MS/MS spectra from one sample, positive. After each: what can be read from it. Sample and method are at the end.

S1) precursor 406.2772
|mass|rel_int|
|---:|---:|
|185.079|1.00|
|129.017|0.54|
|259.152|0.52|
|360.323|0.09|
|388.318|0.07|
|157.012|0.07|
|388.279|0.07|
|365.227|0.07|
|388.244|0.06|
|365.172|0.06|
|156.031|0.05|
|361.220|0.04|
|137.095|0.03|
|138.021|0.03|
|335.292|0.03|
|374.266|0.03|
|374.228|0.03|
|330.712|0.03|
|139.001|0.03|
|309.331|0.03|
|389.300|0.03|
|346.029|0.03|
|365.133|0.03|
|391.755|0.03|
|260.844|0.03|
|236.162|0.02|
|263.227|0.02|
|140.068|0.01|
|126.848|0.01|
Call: C20H40NO7+; most likely C20H36O7 as [M+NH4]+. No structure assigned. Class: Carboxylic acids and derivatives. RT 591 s.
Structure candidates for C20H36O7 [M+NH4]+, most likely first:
CCCCCCOC(=O)C(O)(CC(=O)OCCCC)CC(=O)OCCCC (28%)
CCCCCCOC(=O)CC(O)(CC(=O)OCCCC)C(=O)OCCCC (in silico) (15%)
tributyl 2-ethoxypropane-1,2,3-tricarboxylate, CCCCOC(=O)CC(CC(=O)OCCCC)(OCC)C(=O)OCCCC (4%)
something else (53%)
Fragment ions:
361.220 = C18H33O7+ (loss of C2H7N)
259.152 = C13H23O5+ (loss of C7H17NO2)
185.079 = C9H13O4+
157.012 = C6H5O5+
129.017 = C5H5O4+

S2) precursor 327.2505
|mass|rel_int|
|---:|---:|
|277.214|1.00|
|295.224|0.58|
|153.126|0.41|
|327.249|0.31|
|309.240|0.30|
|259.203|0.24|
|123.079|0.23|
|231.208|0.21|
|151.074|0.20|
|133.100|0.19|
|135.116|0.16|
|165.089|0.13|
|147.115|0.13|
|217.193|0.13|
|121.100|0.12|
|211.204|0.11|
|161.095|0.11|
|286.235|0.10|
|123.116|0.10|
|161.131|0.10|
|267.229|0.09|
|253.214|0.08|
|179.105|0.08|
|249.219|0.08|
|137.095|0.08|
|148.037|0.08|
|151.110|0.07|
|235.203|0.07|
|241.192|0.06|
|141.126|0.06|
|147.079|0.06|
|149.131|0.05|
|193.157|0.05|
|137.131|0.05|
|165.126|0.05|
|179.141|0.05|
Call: C19H35O4+; most likely C19H34O4 as [M+H]+. No structure assigned. RT 592 s.
Fragment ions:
327.249 = C19H35O4+ precursor
309.240 = C19H33O3+ (loss of H2O)
295.224 = C18H31O3+ (loss of CH4O)
277.214 = C18H29O2+ (loss of CH6O2)
267.229 = C17H31O2+ (loss of C2H4O2)
259.203 = C18H27O+ (loss of CH8O3)
253.214 = C16H29O2+ (loss of C3H6O2)
249.219 = C17H29O+ (loss of C2H6O3)
241.192 = C18H25+ (loss of CH10O4)
235.203 = C16H27O+ (loss of C3H8O3)
231.208 = C17H27+ (loss of C2H8O4)
217.193 = C16H25+ (loss of C3H10O4)
211.204 = C14H27O+ (loss of C5H8O3)
193.157 = C13H21O+ (loss of C6H14O3)
179.141 = C12H19O+ (loss of C7H16O3)
179.105 = C11H15O2+ (loss of C8H20O2)
165.126 = C11H17O+ (loss of C8H18O3)
165.089 = C10H13O2+ (loss of C9H22O2)
161.131 = C12H17+ (loss of C7H18O4)
161.095 = C11H13O+ (loss of C8H22O3)
153.126 = C10H17O+ (loss of C9H18O3)
151.110 = C10H15O+ (loss of C9H20O3)
151.074 = C9H11O2+ (loss of C10H24O2)
149.131 = C11H17+ (loss of C8H18O4)
147.115 = C11H15+ (loss of C8H20O4)
147.079 = C10H11O+ (loss of C9H24O3)
141.126 = C9H17O+ (loss of C10H18O3)
137.131 = C10H17+ (loss of C9H18O4)
137.095 = C9H13O+ (loss of C10H22O3)
135.116 = C10H15+ (loss of C9H20O4)
133.100 = C10H13+ (loss of C9H22O4)
123.116 = C9H15+
123.079 = C8H11O+
121.100 = C9H13+

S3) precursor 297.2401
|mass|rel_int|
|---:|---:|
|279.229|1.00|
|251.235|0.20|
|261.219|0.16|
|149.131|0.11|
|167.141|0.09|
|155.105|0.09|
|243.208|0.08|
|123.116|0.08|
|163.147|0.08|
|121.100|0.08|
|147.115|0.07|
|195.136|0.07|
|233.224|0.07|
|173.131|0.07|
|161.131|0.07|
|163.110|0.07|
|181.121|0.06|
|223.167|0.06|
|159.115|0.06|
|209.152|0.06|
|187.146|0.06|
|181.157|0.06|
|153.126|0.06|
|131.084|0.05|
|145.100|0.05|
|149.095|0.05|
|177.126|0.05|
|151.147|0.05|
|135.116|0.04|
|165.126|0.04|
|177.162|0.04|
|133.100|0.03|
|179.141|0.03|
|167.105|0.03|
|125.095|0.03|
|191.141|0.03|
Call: Composition C18H33O3+; not identified further. RT 593 s.
Fragment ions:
279.229 = C18H31O2+ (loss of H2O)
261.219 = C18H29O+ (loss of 2 H2O)
251.235 = C17H31O+ (loss of CH2O2)
243.208 = C18H27+ (loss of 3 H2O)
233.224 = C17H29+ (loss of CH2O2 + H2O)
223.167 = C14H23O2+ (loss of C4H10O)
209.152 = C13H21O2+ (loss of C5H12O)
195.136 = C12H19O2+ (loss of C6H14O)
181.157 = C12H21O+ (loss of C6H12O2)
181.121 = C11H17O2+ (loss of C7H16O)
167.141 = C11H19O+ (loss of C7H14O2)
163.147 = C12H19+ (loss of C6H14O3)
163.110 = C11H15O+ (loss of C7H18O2)
161.131 = C12H17+ (loss of C6H16O3)
159.115 = C12H15+ (loss of C6H18O3)
155.105 = C9H15O2+ (loss of C9H18O)
153.126 = C10H17O+ (loss of C8H16O2)
151.147 = C11H19+ (loss of C7H14O3)
149.131 = C11H17+ (loss of C7H16O3)
149.095 = C10H13O+ (loss of C8H20O2)
147.115 = C11H15+ (loss of C7H18O3)
145.100 = C11H13+ (loss of C7H20O3)
131.084 = C10H11+ (loss of C8H22O3)
123.116 = C9H15+ (loss of C9H18O3)
121.100 = C9H13+ (loss of C9H20O3)

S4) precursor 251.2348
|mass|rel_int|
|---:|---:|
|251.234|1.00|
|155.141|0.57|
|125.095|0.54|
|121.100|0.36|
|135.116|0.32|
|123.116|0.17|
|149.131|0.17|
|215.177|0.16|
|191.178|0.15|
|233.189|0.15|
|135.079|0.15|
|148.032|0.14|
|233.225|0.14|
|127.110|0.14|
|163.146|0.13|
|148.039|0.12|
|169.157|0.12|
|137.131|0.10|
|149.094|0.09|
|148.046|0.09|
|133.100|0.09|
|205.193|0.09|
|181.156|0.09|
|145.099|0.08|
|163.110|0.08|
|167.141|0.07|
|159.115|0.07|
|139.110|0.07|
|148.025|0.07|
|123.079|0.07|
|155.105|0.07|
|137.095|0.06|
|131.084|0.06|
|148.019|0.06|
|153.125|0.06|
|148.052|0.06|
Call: Composition C17H31O+; not identified further. May be an in-source fragment of S3. RT 595 s.
Fragment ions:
251.234 = C17H31O+ precursor
233.225 = C17H29+ (loss of H2O)
205.193 = C15H25+ (loss of C2H6O)
191.178 = C14H23+ (loss of C3H8O)
181.156 = C12H21O+ (loss of C5H10)
169.157 = C11H21O+ (loss of C6H10)
167.141 = C11H19O+ (loss of C6H12)
163.146 = C12H19+ (loss of C5H12O)
155.141 = C10H19O+ (loss of C7H12)
153.125 = C10H17O+ (loss of C7H14)
149.131 = C11H17+ (loss of C6H14O)
139.110 = C9H15O+ (loss of C8H16)
137.131 = C10H17+ (loss of C7H14O)
137.095 = C9H13O+ (loss of C8H18)
135.116 = C10H15+ (loss of C7H16O)
133.100 = C10H13+ (loss of C7H18O)
127.110 = C8H15O+ (loss of C9H16)
125.095 = C8H13O+ (loss of C9H18)
123.116 = C9H15+ (loss of C8H16O)
123.079 = C8H11O+ (loss of C9H20)
121.100 = C9H13+ (loss of C8H18O)

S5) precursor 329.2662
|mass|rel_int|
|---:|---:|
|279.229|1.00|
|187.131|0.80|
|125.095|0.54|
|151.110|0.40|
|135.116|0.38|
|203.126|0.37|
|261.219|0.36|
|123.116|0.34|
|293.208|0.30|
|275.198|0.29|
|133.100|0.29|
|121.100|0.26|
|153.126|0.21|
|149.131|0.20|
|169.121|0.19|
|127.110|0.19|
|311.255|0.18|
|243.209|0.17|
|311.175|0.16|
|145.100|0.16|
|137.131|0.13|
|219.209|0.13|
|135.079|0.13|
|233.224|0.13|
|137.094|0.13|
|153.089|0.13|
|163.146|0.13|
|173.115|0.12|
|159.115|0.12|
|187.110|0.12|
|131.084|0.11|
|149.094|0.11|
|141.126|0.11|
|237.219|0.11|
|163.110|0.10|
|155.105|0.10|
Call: C19H37O4+; most likely C19H36O4 as [M+H]+. No structure assigned. RT 597 s.
Fragment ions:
311.255 = C19H35O3+ (loss of H2O)
279.229 = C18H31O2+ (loss of CH6O2)
261.219 = C18H29O+ (loss of CH8O3)
243.209 = C18H27+ (loss of CH10O4)
237.219 = C16H29O+ (loss of C3H8O3)
233.224 = C17H29+ (loss of C2H8O4)
219.209 = C16H27+ (loss of C3H10O4)
203.126 = C10H19O4+ (loss of C9H18)
187.131 = C10H19O3+ (loss of C9H18O)
173.115 = C9H17O3+ (loss of C10H20O)
169.121 = C10H17O2+ (loss of C9H20O2)
163.146 = C12H19+ (loss of C7H18O4)
163.110 = C11H15O+ (loss of C8H22O3)
159.115 = C12H15+ (loss of C7H22O4)
155.105 = C9H15O2+ (loss of C10H22O2)
153.126 = C10H17O+ (loss of C9H20O3)
153.089 = C9H13O2+ (loss of C10H24O2)
151.110 = C10H15O+ (loss of C9H22O3)
149.131 = C11H17+ (loss of C8H20O4)
149.094 = C10H13O+ (loss of C9H24O3)
145.100 = C11H13+ (loss of C8H24O4)
141.126 = C9H17O+ (loss of C10H20O3)
137.131 = C10H17+ (loss of C9H20O4)
137.094 = C9H13O+ (loss of C10H24O3)
135.116 = C10H15+ (loss of C9H22O4)
135.079 = C9H11O+ (loss of C10H26O3)
133.100 = C10H13+ (loss of C9H24O4)
131.084 = C10H11+ (loss of C9H26O4)
127.110 = C8H15O+
125.095 = C8H13O+
123.116 = C9H15+
121.100 = C9H13+

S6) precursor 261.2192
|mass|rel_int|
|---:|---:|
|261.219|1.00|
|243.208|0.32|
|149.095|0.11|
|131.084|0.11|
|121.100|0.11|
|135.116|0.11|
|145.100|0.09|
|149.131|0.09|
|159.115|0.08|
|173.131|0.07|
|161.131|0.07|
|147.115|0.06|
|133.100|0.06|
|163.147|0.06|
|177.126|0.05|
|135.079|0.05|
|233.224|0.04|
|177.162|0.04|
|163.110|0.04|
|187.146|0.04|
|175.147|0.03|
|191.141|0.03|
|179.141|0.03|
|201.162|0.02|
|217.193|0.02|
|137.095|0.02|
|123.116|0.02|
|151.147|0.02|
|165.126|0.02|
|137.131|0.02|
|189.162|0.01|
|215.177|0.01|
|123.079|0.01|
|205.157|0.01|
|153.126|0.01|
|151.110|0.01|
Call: Composition C18H29O+; not identified further. May be an in-source fragment of S5. RT 601 s.
Fragment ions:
261.219 = C18H29O+ precursor
243.208 = C18H27+ (loss of H2O)
233.224 = C17H29+ (loss of CO)
217.193 = C16H25+ (loss of C2H4O)
215.177 = C16H23+ (loss of C2H6O)
205.157 = C14H21O+ (loss of C4H8)
201.162 = C15H21+ (loss of C3H8O)
191.141 = C13H19O+ (loss of C5H10)
189.162 = C14H21+ (loss of C4H8O)
187.146 = C14H19+ (loss of C4H10O)
179.141 = C12H19O+ (loss of C6H10)
177.162 = C13H21+ (loss of C5H8O)
177.126 = C12H17O+ (loss of C6H12)
175.147 = C13H19+ (loss of C5H10O)
173.131 = C13H17+ (loss of C5H12O)
165.126 = C11H17O+ (loss of C7H12)
163.147 = C12H19+ (loss of C6H10O)
163.110 = C11H15O+ (loss of C7H14)
161.131 = C12H17+ (loss of C6H12O)
159.115 = C12H15+ (loss of C6H14O)
153.126 = C10H17O+ (loss of C8H12)
151.147 = C11H19+ (loss of C7H10O)
149.131 = C11H17+ (loss of C7H12O)
149.095 = C10H13O+ (loss of C8H16)
147.115 = C11H15+ (loss of C7H14O)
145.100 = C11H13+ (loss of C7H16O)
137.131 = C10H17+ (loss of C8H12O)
137.095 = C9H13O+ (loss of C9H16)
135.116 = C10H15+ (loss of C8H14O)
135.079 = C9H11O+ (loss of C9H18)
133.100 = C10H13+ (loss of C8H16O)
131.084 = C10H11+ (loss of C8H18O)
123.116 = C9H15+ (loss of C9H14O)
123.079 = C8H11O+ (loss of C10H18)
121.100 = C9H13+ (loss of C9H16O)

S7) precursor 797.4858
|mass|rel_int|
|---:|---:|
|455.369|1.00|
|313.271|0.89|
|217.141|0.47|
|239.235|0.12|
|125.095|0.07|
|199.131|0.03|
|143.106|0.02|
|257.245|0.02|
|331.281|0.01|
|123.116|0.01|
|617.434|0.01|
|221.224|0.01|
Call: Unassigned. RT 604 s.

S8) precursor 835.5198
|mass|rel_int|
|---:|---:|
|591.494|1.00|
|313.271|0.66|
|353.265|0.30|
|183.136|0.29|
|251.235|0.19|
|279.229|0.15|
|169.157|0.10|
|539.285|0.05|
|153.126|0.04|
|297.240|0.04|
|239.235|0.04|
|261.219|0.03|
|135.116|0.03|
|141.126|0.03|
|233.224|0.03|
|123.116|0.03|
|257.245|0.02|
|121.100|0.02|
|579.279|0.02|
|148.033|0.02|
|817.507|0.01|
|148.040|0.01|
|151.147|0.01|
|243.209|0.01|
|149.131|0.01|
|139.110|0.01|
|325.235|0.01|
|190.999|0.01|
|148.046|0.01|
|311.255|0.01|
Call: No annotation. RT 606 s.

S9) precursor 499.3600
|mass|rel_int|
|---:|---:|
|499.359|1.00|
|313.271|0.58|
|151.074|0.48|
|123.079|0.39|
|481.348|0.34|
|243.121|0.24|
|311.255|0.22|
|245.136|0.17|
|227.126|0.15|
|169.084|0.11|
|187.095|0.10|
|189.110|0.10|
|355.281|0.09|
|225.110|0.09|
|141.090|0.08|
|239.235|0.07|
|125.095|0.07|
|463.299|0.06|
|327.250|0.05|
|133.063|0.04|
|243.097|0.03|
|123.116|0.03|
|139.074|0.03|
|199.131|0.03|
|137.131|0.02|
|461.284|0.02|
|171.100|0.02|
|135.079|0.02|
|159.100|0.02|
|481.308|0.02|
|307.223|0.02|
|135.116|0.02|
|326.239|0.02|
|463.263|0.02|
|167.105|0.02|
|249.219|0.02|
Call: Formula only (level 4): C28H50O7, [M+H]+. RT 606 s.
Fragment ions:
499.359 = C28H51O7+ precursor
481.348 = C28H49O6+ (loss of H2O)
355.281 = C21H39O4+ (loss of C7H12O3)
327.250 = C19H35O4+ (loss of C9H16O3)
313.271 = C19H37O3+ (loss of C9H14O4)
311.255 = C19H35O3+ (loss of C9H16O4)
245.136 = C12H21O5+
243.121 = C12H19O5+
239.235 = C16H31O+
227.126 = C12H19O4+
225.110 = C12H17O4+
199.131 = C11H19O3+
189.110 = C9H17O4+
187.095 = C9H15O4+
171.100 = C9H15O3+
169.084 = C9H13O3+
151.074 = C9H11O2+
141.090 = C8H13O2+
139.074 = C8H11O2+
137.131 = C10H17+
133.063 = C9H9O+
125.095 = C8H13O+
123.116 = C9H15+
123.079 = C8H11O+

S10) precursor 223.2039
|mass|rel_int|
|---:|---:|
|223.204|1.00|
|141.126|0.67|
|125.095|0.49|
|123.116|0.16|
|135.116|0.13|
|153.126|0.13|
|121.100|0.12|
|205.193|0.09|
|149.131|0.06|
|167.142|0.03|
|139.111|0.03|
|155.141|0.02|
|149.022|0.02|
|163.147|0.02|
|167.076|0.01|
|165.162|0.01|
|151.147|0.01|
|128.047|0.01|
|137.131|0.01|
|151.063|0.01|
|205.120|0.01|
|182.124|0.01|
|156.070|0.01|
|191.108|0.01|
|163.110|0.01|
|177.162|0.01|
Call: Composition C15H27O+; not identified further. RT 610 s.
Fragment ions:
223.204 = C15H27O+ precursor
205.193 = C15H25+ (loss of H2O)
167.142 = C11H19O+ (loss of C4H8)
153.126 = C10H17O+ (loss of C5H10)
149.131 = C11H17+ (loss of C4H10O)
141.126 = C9H17O+ (loss of C6H10)
139.111 = C9H15O+ (loss of C6H12)
135.116 = C10H15+ (loss of C5H12O)
125.095 = C8H13O+ (loss of C7H14)
123.116 = C9H15+ (loss of C6H12O)
121.100 = C9H13+ (loss of C6H14O)

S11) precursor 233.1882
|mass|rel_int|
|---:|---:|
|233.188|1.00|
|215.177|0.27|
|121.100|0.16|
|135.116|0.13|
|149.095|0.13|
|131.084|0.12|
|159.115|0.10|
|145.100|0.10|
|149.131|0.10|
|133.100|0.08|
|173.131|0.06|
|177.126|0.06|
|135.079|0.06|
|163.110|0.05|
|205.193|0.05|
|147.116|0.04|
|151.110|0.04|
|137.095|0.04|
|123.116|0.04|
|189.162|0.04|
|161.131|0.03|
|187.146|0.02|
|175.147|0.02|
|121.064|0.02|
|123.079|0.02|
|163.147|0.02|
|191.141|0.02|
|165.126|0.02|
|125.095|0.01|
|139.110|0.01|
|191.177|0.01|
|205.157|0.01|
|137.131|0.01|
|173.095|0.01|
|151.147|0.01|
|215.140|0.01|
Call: Composition C16H25O+; not identified further. RT 611 s.
Fragment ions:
233.188 = C16H25O+ precursor
215.177 = C16H23+ (loss of H2O)
205.193 = C15H25+ (loss of CO)
191.141 = C13H19O+ (loss of C3H6)
189.162 = C14H21+ (loss of C2H4O)
187.146 = C14H19+ (loss of C2H6O)
177.126 = C12H17O+ (loss of C4H8)
175.147 = C13H19+ (loss of C3H6O)
173.131 = C13H17+ (loss of C3H8O)
165.126 = C11H17O+ (loss of C5H8)
163.147 = C12H19+ (loss of C4H6O)
163.110 = C11H15O+ (loss of C5H10)
161.131 = C12H17+ (loss of C4H8O)
159.115 = C12H15+ (loss of C4H10O)
151.110 = C10H15O+ (loss of C6H10)
149.131 = C11H17+ (loss of C5H8O)
149.095 = C10H13O+ (loss of C6H12)
147.116 = C11H15+ (loss of C5H10O)
145.100 = C11H13+ (loss of C5H12O)
139.110 = C9H15O+ (loss of C7H10)
137.095 = C9H13O+ (loss of C7H12)
135.116 = C10H15+ (loss of C6H10O)
135.079 = C9H11O+ (loss of C7H14)
133.100 = C10H13+ (loss of C6H12O)
131.084 = C10H11+ (loss of C6H14O)
125.095 = C8H13O+ (loss of C8H12)
123.116 = C9H15+ (loss of C7H10O)
123.079 = C8H11O+ (loss of C8H14)
121.100 = C9H13+ (loss of C7H12O)
121.064 = C8H9O+ (loss of C8H16)

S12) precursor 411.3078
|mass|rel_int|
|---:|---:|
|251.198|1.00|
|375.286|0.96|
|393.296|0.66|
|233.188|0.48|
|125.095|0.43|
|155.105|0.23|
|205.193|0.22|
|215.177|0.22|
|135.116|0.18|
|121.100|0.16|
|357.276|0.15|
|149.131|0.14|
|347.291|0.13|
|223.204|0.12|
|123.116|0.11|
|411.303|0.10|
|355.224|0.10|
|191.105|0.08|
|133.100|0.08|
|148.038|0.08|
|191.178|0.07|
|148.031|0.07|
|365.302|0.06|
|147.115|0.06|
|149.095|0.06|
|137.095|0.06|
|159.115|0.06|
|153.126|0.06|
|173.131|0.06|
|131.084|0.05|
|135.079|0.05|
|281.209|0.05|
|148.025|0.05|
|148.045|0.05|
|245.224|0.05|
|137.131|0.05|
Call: Composition C24H43O5+; not identified further. RT 616 s.
Fragment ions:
411.303 = C24H43O5+ precursor
393.296 = C24H41O4+ (loss of H2O)
375.286 = C24H39O3+ (loss of 2 H2O)
365.302 = C23H41O3+ (loss of CH2O2)
357.276 = C24H37O2+ (loss of 3 H2O)
347.291 = C23H39O2+ (loss of CH2O2 + H2O)
281.209 = C17H29O3+ (loss of C7H14O2)
251.198 = C16H27O2+ (loss of C8H16O3)
245.224 = C18H29+ (loss of C6H14O5)
233.188 = C16H25O+ (loss of C8H18O4)
223.204 = C15H27O+ (loss of C9H16O4)
215.177 = C16H23+ (loss of C8H20O5)
205.193 = C15H25+
191.178 = C14H23+
191.105 = C12H15O2+
173.131 = C13H17+
159.115 = C12H15+
155.105 = C9H15O2+
153.126 = C10H17O+
149.131 = C11H17+
149.095 = C10H13O+
147.115 = C11H15+
137.131 = C10H17+
137.095 = C9H13O+
135.116 = C10H15+
135.079 = C9H11O+
133.100 = C10H13+
131.084 = C10H11+
125.095 = C8H13O+
123.116 = C9H15+
121.100 = C9H13+

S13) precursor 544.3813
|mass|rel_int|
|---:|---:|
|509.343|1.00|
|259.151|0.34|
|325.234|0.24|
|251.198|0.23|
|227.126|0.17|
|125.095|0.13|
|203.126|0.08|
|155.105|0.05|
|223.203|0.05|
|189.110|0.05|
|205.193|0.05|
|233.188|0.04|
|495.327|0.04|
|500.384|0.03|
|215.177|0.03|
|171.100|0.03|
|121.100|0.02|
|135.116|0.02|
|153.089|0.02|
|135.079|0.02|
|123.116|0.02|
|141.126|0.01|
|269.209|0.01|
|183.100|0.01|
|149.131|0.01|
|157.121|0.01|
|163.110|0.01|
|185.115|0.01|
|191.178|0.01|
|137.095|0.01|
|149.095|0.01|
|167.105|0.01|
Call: C29H54NO8+; most likely C29H50O8 as [M+NH4]+. No structure assigned. RT 617 s.
Fragment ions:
509.343 = C29H49O7+ (loss of H2O + NH3)
325.234 = C19H33O4+
259.151 = C13H23O5+
251.198 = C16H27O2+
233.188 = C16H25O+
227.126 = C12H19O4+
223.203 = C15H27O+
205.193 = C15H25+
203.126 = C10H19O4+
189.110 = C9H17O4+
155.105 = C9H15O2+
125.095 = C8H13O+

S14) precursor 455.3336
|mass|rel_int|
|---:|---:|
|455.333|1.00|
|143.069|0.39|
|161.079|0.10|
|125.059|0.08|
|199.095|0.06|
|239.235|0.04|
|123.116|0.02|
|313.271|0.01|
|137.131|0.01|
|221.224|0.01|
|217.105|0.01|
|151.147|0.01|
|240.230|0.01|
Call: Precursor ion composition C26H47O6+; no structure assigned. RT 619 s.
Fragment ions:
455.333 = C26H47O6+ precursor
239.235 = C16H31O+
199.095 = C10H15O4+
161.079 = C7H13O4+
143.069 = C7H11O3+
125.059 = C7H9O2+
123.116 = C9H15+

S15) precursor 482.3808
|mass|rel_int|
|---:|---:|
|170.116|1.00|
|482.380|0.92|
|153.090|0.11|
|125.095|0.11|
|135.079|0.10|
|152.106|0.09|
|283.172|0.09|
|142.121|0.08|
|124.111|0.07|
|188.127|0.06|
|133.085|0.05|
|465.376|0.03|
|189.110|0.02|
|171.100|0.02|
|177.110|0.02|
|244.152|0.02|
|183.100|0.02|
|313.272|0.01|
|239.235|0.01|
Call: Formula only (level 4): ion C28H52NO5+; adduct uncertain. RT 619 s.
Fragment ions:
482.380 = C28H52NO5+ precursor
188.127 = C9H18NO3+
170.116 = C9H16NO2+
153.090 = C9H13O2+
152.106 = C9H14NO+
142.121 = C8H16NO+
135.079 = C9H11O+
125.095 = C8H13O+
124.111 = C8H14N+

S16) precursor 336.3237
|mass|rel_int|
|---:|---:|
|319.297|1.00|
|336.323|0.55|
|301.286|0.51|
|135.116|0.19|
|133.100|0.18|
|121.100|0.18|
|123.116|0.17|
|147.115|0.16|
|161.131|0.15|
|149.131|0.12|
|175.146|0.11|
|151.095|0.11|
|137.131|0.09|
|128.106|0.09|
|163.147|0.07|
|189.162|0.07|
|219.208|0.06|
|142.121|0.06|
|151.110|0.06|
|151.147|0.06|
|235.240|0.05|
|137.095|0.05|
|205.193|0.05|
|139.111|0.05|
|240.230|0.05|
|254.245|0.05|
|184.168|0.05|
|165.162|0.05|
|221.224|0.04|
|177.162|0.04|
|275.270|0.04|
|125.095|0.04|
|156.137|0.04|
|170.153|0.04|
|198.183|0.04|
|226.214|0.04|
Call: Composition C22H42NO+; not identified further. RT 622 s.
Fragment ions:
336.323 = C22H42NO+ precursor
319.297 = C22H39O+ (loss of NH3)
301.286 = C22H37+ (loss of H2O + NH3)
275.270 = C20H35+ (loss of C2H7NO)
254.245 = C16H32NO+ (loss of C6H10)
240.230 = C15H30NO+ (loss of C7H12)
235.240 = C17H31+ (loss of C5H11NO)
221.224 = C16H29+ (loss of C6H13NO)
219.208 = C16H27+ (loss of C6H15NO)
205.193 = C15H25+ (loss of C7H17NO)
184.168 = C11H22NO+ (loss of C11H20)
177.162 = C13H21+ (loss of C9H21NO)
175.146 = C13H19+ (loss of C9H23NO)
165.162 = C12H21+ (loss of C10H21NO)
163.147 = C12H19+ (loss of C10H23NO)
161.131 = C12H17+ (loss of C10H25NO)
151.147 = C11H19+ (loss of C11H23NO)
151.110 = C10H15O+ (loss of C12H27N)
149.131 = C11H17+ (loss of C11H25NO)
147.115 = C11H15+ (loss of C11H27NO)
142.121 = C8H16NO+ (loss of C14H26)
139.111 = C9H15O+ (loss of C13H27N)
137.131 = C10H17+ (loss of C12H25NO)
137.095 = C9H13O+ (loss of C13H29N)
135.116 = C10H15+
133.100 = C10H13+
128.106 = C7H14NO+
125.095 = C8H13O+
123.116 = C9H15+
121.100 = C9H13+

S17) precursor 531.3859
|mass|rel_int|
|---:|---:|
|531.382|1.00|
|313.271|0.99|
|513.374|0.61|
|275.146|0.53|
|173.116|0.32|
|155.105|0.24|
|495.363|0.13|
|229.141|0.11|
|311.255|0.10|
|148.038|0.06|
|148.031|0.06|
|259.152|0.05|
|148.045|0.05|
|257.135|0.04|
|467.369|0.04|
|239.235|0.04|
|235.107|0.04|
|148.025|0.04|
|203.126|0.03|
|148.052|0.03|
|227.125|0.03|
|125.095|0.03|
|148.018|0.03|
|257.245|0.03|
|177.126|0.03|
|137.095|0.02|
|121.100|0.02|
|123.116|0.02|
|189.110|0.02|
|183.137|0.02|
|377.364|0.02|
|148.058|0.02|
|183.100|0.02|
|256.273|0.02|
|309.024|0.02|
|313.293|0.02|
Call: Level 4: C29H54O8 | [M+H]+. RT 624 s.
Fragment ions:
531.382 = C29H55O8+ precursor
513.374 = C29H53O7+ (loss of H2O)
495.363 = C29H51O6+ (loss of 2 H2O)
467.369 = C28H51O5+ (loss of CH2O2 + H2O)
313.271 = C19H37O3+
311.255 = C19H35O3+
275.146 = C13H23O6+
259.152 = C13H23O5+
257.135 = C13H21O5+
239.235 = C16H31O+
229.141 = C12H21O4+
173.116 = C9H17O3+
155.105 = C9H15O2+

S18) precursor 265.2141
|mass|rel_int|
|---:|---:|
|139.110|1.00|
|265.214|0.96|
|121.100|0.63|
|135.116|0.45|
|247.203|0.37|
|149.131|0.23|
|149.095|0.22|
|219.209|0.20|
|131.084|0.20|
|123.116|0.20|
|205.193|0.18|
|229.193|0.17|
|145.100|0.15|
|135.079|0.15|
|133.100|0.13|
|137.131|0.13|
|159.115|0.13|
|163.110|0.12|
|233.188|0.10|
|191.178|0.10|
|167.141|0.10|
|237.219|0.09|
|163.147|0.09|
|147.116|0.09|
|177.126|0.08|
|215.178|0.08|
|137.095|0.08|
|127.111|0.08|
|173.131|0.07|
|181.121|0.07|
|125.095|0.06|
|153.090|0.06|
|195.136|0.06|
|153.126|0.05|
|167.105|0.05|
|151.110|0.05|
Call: Composition C17H29O2+; not identified further. RT 628 s.
Fragment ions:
265.214 = C17H29O2+ precursor
247.203 = C17H27O+ (loss of H2O)
237.219 = C16H29O+ (loss of CO)
233.188 = C16H25O+ (loss of CH4O)
229.193 = C17H25+ (loss of 2 H2O)
219.209 = C16H27+ (loss of CH2O2)
215.178 = C16H23+ (loss of CH6O2)
205.193 = C15H25+ (loss of C2H4O2)
195.136 = C12H19O2+ (loss of C5H10)
191.178 = C14H23+ (loss of C3H6O2)
181.121 = C11H17O2+ (loss of C6H12)
177.126 = C12H17O+ (loss of C5H12O)
167.141 = C11H19O+ (loss of C6H10O)
167.105 = C10H15O2+ (loss of C7H14)
163.147 = C12H19+ (loss of C5H10O2)
163.110 = C11H15O+ (loss of C6H14O)
153.126 = C10H17O+ (loss of C7H12O)
153.090 = C9H13O2+ (loss of C8H16)
151.110 = C10H15O+ (loss of C7H14O)
149.131 = C11H17+ (loss of C6H12O2)
149.095 = C10H13O+ (loss of C7H16O)
147.116 = C11H15+ (loss of C6H14O2)
145.100 = C11H13+ (loss of C6H16O2)
139.110 = C9H15O+ (loss of C8H14O)
137.131 = C10H17+ (loss of C7H12O2)
137.095 = C9H13O+ (loss of C8H16O)
135.116 = C10H15+ (loss of C7H14O2)
135.079 = C9H11O+ (loss of C8H18O)
133.100 = C10H13+ (loss of C7H16O2)
131.084 = C10H11+ (loss of C7H18O2)
127.111 = C8H15O+ (loss of C9H14O)
125.095 = C8H13O+ (loss of C9H16O)
123.116 = C9H15+ (loss of C8H14O2)
121.100 = C9H13+ (loss of C8H16O2)

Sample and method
MS platform: Orbitrap Fusion
Preparation in this study: Positive mode LC-MS/MS on an Orbitrap Fusion; MS2 acquisition.
Study design: Interlaboratory comparison of LC-MS profiling of marine dissolved organic matter and algal extracts. Samples include algal extract alone, a marine DOM matrix, and mixtures of algal extract with the matrix at different proportions.
Method: positive mode, MS2, Orbitrap Fusion
Study: DOM Interlab-LCMS 2021 - lab20
Tags: Marine DOM, algal extracts, interlab study
MassIVE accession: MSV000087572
